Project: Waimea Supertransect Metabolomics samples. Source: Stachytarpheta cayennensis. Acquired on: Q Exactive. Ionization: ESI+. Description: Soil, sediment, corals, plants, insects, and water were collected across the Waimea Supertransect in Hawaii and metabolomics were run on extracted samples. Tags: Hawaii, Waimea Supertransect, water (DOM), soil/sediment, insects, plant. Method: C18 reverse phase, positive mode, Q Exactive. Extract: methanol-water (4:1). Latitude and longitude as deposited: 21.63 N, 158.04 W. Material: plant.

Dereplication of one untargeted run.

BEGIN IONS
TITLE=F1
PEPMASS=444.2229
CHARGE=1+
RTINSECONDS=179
85.0289 6 C4H5O2+
97.0289 4
145.1012 3
173.0961 5 C12H13O+
173.1326 5 C13H17+
189.1272 6 C13H17O+
201.1273 100 C14H17O+
211.1117 7 C15H15O+
214.0987 4
217.1223 6 C14H17O2+
219.1378 15 C14H19O2+
229.1222 68 C15H17O2+
247.1327 44 C15H19O3+
265.1432 23 C15H21O4+
END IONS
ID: Likely formula C21H30O9 ([M+NH4]+, ion C21H34NO9+). Confidence 0.99.

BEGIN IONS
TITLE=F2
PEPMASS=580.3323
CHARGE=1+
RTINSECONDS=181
75.0447 6 C3H7O2+
81.0704 6 C6H9+
83.0497 10 C5H7O+
85.0289 100 C4H5O2+
95.0859 6 C7H11+
97.0288 6 C5H5O2+
105.0702 5 C8H9+
107.0858 7 C8H11+
111.0443 7 C6H7O2+
119.0857 18 C9H11+
127.0391 6 C6H7O3+
129.0547 50 C6H9O3+
133.1012 6 C10H13+
147.0651 14 C6H11O4+
159.1168 6 C12H15+
164.0918 5 C6H14NO4+
173.1324 58 C13H17+
175.1481 81 C13H19+
177.0545 6 C10H9O3+
177.1637 25 C13H21+
193.1586 67 C13H21O+
201.1636 5 C15H21+
205.1582 4 C14H21O+
219.1743 6 C15H23O+
259.1691 11 C17H23O2+
303.1951 12 C19H27O3+
321.2054 6
337.2013 4
END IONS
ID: Likely formula C27H46O12 ([M+NH4]+, ion C27H50NO12+). Confidence 0.99.

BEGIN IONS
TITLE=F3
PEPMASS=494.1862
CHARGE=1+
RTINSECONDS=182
85.0290 5 C4H5O2+
87.0445 6 C4H7O2+
97.0288 15 C5H5O2+
115.0392 12 C5H7O3+
125.0598 5 C7H9O2+
133.0496 5 C5H9O4+
151.0388 4 C8H7O3+
153.0545 26 C8H9O3+
154.0624 3
167.0701 10 C9H11O3+
170.0573 6
178.0623 4
183.0651 18 C9H11O4+
185.0807 100 C9H13O4+
194.0573 12 C10H10O4+•
197.0807 8 C10H13O4+
209.0807 22 C11H13O4+
227.0912 17 C11H15O5+
251.0911 5 C13H15O5+
263.0911 11 C14H15O5+
281.1018 11 C14H17O6+
END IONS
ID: Likely formula C20H28O13 ([M+NH4]+, ion C20H32NO13+). Confidence 1.00.
